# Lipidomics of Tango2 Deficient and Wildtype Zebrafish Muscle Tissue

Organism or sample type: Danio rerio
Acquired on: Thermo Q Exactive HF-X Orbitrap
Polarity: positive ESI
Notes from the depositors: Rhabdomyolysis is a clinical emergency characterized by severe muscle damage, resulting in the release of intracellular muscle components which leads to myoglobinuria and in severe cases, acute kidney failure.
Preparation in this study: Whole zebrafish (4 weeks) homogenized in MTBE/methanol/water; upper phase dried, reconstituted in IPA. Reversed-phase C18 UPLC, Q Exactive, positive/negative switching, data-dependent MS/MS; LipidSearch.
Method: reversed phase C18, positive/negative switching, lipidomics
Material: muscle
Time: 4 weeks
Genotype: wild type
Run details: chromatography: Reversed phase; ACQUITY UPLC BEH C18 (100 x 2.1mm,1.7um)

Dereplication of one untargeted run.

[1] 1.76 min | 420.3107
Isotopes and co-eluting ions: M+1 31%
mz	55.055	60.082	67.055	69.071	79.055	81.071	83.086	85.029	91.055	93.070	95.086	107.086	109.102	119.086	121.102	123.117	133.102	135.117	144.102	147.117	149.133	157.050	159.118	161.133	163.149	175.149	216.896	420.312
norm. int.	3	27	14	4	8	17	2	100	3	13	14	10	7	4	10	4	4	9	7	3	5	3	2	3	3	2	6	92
acylcarnitine; CAR 18:4; C25H41NO4; [M+H]+.
Assigned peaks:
60.082 = C3H10N+
67.055 = C5H7+
79.055 = C6H7+
81.071 = C6H9+
85.029 = C4H5O2+
93.070 = C7H9+
95.086 = C7H11+
107.086 = C8H11+
109.102 = C8H13+
119.086 = C9H11+
121.102 = C9H13+
133.102 = C10H13+
135.117 = C10H15+
144.102 = C7H14NO2+
149.133 = C11H17+
420.312 = C25H42NO4+ (precursor)

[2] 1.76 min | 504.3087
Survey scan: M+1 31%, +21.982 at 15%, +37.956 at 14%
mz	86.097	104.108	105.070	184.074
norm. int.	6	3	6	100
lysophosphatidylcholine; LPC 17:3; C25H46NO7P; [M+H]+.
Assigned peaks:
86.097 = C5H12N+
105.070 = C8H9+
184.074 = C5H15NO4P+

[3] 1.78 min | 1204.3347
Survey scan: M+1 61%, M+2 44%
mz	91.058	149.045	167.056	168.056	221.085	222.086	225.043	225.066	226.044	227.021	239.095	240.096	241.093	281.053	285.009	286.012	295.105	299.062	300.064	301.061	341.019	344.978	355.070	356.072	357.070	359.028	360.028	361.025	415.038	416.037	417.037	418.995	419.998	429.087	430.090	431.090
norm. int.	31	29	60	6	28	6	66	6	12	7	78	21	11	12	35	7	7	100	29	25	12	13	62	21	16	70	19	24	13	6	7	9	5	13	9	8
No annotation.

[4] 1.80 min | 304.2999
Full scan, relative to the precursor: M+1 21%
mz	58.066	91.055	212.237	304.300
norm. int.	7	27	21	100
Benzododecinium, CCCCCCCCCCCC[N+](C)(C)Cc1ccccc1 or a close isomer (C21H38N, [M]+). Likely class: Benzene and substituted derivatives.
Candidates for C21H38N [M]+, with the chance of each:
Benzododecinium, CCCCCCCCCCCC[N+](C)(C)Cc1ccccc1 (0.97)
not listed (0.03)
Assigned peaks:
58.066 = C3H8N+
91.055 = C7H7+
212.237 = C14H30N+ (loss of C7H8)
304.300 = C21H38N+ (precursor)

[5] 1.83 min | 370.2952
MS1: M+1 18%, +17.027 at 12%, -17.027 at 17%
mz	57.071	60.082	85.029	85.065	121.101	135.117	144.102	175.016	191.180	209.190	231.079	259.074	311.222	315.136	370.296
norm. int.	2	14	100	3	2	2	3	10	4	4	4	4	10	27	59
CAR 14:1, C21H39NO4, [M+H]+; acylcarnitine by its class-specific fragments.
Assigned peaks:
60.082 = C3H10N+
85.029 = C4H5O2+
191.180 = C14H23+
209.190 = C14H25O+
311.222 = C18H31O4+ (loss of C3H9N)
370.296 = C21H40NO4+ (precursor)

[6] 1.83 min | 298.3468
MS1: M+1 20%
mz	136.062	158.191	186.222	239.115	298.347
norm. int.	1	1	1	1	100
The ion is C20H44N+. Likely class: Organonitrogen compounds.
Assigned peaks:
158.191 = C10H24N+
186.222 = C12H28N+
298.347 = C20H44N+ (precursor)

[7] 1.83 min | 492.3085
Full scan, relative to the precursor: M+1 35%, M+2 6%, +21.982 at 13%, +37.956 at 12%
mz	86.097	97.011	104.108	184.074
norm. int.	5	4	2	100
Level 3: LPC 16:2 | C24H46NO7P | [M+H]+. Double-bond position and branching are not determined.
Assigned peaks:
86.097 = C5H12N+
184.074 = C5H15NO4P+

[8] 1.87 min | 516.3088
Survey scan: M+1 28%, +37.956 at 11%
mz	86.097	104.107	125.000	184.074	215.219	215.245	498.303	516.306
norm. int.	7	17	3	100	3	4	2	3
Fragments are those of a lysophosphatidylcholine. Mass fits LPC 18:4, C26H46NO7P, as [M+H]+.
Assigned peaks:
86.097 = C5H12N+
104.107 = C5H14NO+
184.074 = C5H15NO4P+
516.306 = C26H47NO7P+ (precursor)

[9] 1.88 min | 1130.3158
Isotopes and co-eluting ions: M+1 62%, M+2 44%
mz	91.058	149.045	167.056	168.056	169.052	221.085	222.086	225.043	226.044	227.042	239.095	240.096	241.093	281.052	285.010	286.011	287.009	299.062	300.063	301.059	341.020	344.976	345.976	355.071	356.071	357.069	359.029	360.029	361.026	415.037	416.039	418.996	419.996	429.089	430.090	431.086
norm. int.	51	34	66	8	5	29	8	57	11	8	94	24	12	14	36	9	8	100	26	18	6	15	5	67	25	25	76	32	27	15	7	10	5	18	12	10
No confident match or formula.

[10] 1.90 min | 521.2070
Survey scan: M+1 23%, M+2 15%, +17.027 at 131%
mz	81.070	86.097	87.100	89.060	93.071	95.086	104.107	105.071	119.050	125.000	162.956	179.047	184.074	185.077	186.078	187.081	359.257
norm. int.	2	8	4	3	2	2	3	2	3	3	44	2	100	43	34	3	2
Not annotated.

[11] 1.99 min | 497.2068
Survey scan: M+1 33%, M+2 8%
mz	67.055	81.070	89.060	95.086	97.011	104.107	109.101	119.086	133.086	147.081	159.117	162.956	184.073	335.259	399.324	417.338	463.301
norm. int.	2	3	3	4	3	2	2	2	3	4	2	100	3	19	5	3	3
The ion is C23H39KO7P+. Another ion of the same compound would help confirm this.
Assigned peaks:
147.081 = C10H11O+
162.956 = C2H5KO4P+
335.259 = C21H35O3+

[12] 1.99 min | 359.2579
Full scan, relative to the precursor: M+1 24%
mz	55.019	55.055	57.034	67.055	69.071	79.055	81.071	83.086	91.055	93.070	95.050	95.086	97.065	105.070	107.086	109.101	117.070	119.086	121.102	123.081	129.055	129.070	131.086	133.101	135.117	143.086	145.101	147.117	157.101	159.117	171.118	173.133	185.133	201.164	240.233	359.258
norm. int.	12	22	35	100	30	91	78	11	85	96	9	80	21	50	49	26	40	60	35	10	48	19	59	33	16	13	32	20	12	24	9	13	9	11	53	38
The ion is C23H35O3+.
Assigned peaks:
55.019 = C3H3O+
55.055 = C4H7+
57.034 = C3H5O+
67.055 = C5H7+
69.071 = C5H9+
79.055 = C6H7+
81.071 = C6H9+
83.086 = C6H11+
91.055 = C7H7+
93.070 = C7H9+
95.050 = C6H7O+
95.086 = C7H11+
97.065 = C6H9O+
105.070 = C8H9+
107.086 = C8H11+
109.101 = C8H13+
117.070 = C9H9+
119.086 = C9H11+
121.102 = C9H13+
123.081 = C8H11O+
129.055 = C6H9O3+
129.070 = C10H9+
131.086 = C10H11+
133.101 = C10H13+
135.117 = C10H15+
143.086 = C11H11+
145.101 = C11H13+
147.117 = C11H15+
157.101 = C12H13+
159.117 = C12H15+
171.118 = C13H15+
173.133 = C13H17+
185.133 = C14H17+
201.164 = C15H21+
359.258 = C23H35O3+ (precursor)
